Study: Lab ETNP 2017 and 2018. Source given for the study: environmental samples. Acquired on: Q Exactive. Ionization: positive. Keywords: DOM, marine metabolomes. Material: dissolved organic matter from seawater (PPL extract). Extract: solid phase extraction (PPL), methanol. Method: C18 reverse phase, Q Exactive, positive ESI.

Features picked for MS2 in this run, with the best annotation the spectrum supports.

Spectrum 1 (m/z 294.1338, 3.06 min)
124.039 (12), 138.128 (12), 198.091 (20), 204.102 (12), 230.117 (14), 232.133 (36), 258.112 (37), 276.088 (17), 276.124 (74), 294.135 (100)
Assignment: C15H20NO5+; most likely C15H19NO5 as [M+H]+. No structure assigned. Confidence 0.84.

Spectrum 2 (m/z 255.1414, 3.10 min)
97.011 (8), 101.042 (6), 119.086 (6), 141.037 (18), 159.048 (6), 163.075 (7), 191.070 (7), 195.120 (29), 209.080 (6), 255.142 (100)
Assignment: Ion formula C14H23O2S+; adduct and structure open. Confidence 0.99.

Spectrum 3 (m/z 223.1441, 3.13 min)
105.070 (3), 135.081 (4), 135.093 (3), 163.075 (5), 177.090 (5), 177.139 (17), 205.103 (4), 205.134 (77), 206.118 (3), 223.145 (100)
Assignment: Ion formula C12H19N2O2+; adduct and structure open. Confidence 1.00.

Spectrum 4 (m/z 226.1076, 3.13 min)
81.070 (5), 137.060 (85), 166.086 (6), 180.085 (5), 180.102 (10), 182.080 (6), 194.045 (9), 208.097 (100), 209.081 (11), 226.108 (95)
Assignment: C11H16NO4+; most likely C11H15NO4 as [M+H]+. No structure assigned. Confidence 0.89.

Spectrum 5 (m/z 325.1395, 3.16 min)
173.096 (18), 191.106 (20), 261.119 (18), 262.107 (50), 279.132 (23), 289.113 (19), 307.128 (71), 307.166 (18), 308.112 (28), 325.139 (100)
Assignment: Ion formula C15H21N2O6+; adduct and structure open. Confidence 0.99.

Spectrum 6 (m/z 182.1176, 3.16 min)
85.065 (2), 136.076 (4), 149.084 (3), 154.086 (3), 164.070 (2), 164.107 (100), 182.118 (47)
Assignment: C10H16NO2+; most likely C10H15NO2 as [M+H]+. No structure assigned. Confidence 0.98.

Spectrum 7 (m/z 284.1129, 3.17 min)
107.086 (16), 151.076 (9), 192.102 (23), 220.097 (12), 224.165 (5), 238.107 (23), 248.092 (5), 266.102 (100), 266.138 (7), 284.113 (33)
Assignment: C13H18NO6+; most likely C13H17NO6 as [M+H]+. No structure assigned. Confidence 0.95.

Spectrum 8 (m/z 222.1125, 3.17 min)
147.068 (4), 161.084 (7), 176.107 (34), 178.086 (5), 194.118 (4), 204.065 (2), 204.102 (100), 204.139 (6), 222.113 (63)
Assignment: Ion formula C12H16NO3+; adduct and structure open. Confidence 1.00.

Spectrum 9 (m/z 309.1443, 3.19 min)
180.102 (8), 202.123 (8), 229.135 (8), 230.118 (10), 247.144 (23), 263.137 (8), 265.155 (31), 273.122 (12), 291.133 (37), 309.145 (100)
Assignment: Ion formula C15H21N2O5+; adduct and structure open. Confidence 1.00.

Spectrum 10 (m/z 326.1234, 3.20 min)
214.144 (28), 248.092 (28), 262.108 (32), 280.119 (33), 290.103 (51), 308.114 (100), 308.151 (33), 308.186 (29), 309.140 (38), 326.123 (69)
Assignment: Ion formula C15H20NO7+; adduct and structure open. Confidence 1.00.

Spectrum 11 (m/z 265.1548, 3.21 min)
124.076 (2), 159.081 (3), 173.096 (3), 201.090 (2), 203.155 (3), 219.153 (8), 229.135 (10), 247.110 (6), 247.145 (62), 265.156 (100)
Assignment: Ion formula C14H21N2O3+; adduct and structure open. Confidence 1.00.

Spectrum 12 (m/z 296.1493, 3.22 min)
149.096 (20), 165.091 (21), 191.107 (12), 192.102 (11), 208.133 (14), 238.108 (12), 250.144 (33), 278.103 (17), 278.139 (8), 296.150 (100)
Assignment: C15H22NO5+; most likely C15H21NO5 as [M+H]+. No structure assigned. Confidence 0.90.

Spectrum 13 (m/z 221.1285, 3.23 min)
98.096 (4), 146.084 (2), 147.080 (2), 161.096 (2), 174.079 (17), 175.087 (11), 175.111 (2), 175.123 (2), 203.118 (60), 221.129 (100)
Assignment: Ion formula C12H17N2O2+; adduct and structure open. Confidence 1.00.

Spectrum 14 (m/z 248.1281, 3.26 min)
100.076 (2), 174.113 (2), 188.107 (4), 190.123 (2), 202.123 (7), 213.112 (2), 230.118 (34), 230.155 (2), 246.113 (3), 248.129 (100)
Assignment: Ion formula C14H18NO3+; adduct and structure open. Confidence 1.00.

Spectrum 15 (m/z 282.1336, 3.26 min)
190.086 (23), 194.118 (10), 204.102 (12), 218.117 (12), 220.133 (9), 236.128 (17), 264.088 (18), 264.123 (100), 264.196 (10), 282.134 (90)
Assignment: C14H20NO5+; most likely C14H19NO5 as [M+H]+. No structure assigned. Confidence 0.92.

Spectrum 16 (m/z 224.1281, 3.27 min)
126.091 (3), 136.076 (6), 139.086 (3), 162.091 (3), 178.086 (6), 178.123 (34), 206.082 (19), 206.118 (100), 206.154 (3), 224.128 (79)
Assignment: Ion formula C12H18NO3+; adduct and structure open. Confidence 1.00.

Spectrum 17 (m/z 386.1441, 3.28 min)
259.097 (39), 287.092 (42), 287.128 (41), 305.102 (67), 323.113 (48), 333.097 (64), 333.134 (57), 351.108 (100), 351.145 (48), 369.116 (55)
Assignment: C17H24NO9+; most likely C17H20O9 as [M+NH4]+. No structure assigned. Confidence 0.94.

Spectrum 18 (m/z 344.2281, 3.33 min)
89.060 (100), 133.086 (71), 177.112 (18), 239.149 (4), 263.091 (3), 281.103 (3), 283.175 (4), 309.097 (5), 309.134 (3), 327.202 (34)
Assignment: heptaethylene glycol, OCCOCCOCCOCCOCCOCCOCCO or a close isomer (C14H30O8, [M+NH4]+). Confidence 0.90.
Ranked candidates for C14H30O8 [M+NH4]+: heptaethylene glycol, OCCOCCOCCOCCOCCOCCOCCO, p=15% | other, p=85%

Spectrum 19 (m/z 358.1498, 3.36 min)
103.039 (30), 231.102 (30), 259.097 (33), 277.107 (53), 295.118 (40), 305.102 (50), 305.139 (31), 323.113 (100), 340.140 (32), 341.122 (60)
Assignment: Not annotated.

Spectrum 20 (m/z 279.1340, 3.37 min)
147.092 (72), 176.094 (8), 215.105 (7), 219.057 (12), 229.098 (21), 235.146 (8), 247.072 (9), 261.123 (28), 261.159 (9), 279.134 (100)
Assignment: Ion formula C14H19N2O4+; adduct and structure open. Confidence 0.95.

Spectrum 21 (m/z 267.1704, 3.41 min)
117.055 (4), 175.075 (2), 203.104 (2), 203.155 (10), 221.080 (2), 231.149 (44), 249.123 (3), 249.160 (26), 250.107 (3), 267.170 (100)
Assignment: Ion formula C14H23N2O3+; adduct and structure open. Confidence 1.00.

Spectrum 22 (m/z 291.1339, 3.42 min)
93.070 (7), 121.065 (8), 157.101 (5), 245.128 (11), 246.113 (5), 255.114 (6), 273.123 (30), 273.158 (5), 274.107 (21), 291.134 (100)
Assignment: Ion formula C15H19N2O4+; adduct and structure open. Confidence 0.99.

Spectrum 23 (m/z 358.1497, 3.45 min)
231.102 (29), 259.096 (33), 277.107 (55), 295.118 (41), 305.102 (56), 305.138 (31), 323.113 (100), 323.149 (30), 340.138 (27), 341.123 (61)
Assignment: Ion formula C16H24NO8+; adduct and structure open. Confidence 1.00.

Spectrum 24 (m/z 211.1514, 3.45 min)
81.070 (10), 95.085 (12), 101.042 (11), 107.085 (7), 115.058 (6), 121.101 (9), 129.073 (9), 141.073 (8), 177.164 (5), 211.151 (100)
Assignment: Ion formula C13H23S+; adduct and structure open. Confidence 0.99.

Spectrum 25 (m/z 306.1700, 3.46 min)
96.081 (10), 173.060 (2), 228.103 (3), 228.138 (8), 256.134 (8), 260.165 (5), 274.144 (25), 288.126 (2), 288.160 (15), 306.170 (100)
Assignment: C17H24NO4+; most likely C17H23NO4 as [M+H]+. No structure assigned. Confidence 0.87.

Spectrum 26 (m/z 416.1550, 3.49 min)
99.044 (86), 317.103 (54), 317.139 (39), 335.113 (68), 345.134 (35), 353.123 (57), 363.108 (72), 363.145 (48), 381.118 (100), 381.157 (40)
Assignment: C18H26NO10+; most likely C18H22O10 as [M+NH4]+. No structure assigned. Confidence 0.98.

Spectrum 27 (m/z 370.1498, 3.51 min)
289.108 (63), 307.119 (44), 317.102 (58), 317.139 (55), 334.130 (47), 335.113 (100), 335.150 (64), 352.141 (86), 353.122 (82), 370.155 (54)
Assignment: Ion formula C17H24NO8+; adduct and structure open. Confidence 1.00.

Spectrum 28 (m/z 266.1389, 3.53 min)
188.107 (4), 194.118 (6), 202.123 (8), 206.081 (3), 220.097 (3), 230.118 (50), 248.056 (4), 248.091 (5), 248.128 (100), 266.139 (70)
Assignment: Ion formula C14H20NO4+; adduct and structure open. Confidence 1.00.

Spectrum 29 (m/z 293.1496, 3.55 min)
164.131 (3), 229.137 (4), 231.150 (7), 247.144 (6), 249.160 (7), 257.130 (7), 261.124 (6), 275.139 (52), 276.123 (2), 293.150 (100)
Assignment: Ion formula C15H21N2O4+; adduct and structure open. Confidence 1.00.

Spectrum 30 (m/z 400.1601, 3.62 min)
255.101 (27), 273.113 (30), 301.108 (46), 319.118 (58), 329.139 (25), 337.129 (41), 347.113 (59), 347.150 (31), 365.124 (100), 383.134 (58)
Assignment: Ion formula C18H26NO9+; adduct and structure open. Confidence 1.00.

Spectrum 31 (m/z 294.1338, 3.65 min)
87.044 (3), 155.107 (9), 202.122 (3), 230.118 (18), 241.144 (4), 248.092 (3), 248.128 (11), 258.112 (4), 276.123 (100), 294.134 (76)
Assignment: C15H20NO5+; most likely C15H19NO5 as [M+H]+. No structure assigned. Confidence 0.88.

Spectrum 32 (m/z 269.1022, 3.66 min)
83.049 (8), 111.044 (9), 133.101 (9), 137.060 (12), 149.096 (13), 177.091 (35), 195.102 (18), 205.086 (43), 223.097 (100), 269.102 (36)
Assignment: C13H17O6+; most likely C13H16O6 as [M+H]+. No structure assigned. Confidence 0.88.

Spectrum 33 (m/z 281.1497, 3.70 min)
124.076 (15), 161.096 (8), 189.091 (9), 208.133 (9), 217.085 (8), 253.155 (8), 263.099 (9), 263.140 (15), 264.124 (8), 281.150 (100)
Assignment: Ion formula C14H21N2O4+; adduct and structure open. Confidence 0.91.

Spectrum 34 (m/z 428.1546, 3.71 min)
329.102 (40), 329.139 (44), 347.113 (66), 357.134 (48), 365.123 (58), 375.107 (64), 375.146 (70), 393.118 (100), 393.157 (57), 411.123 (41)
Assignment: Ion formula C19H26NO10+; adduct and structure open. Confidence 0.99.

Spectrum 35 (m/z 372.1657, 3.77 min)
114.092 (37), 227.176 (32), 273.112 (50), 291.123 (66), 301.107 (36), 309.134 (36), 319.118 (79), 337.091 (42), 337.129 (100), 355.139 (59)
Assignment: Ion formula C17H26NO8+; adduct and structure open. Confidence 1.00.

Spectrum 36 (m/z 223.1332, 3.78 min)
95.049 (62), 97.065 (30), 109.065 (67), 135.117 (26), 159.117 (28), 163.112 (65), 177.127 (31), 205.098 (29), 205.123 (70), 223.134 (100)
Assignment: Ion formula C13H19O3+; adduct and structure open. Confidence 1.00.

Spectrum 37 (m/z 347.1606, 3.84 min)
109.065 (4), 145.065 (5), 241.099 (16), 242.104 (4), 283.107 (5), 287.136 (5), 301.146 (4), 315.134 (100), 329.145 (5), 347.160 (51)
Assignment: C18H23N2O5+; most likely C18H22N2O5 as [M+H]+. No structure assigned. Confidence 0.91.

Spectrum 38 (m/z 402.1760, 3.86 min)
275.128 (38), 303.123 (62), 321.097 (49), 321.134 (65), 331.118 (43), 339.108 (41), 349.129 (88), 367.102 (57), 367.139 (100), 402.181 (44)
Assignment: C18H28NO9+; most likely C18H24O9 as [M+NH4]+. No structure assigned. Confidence 0.97.
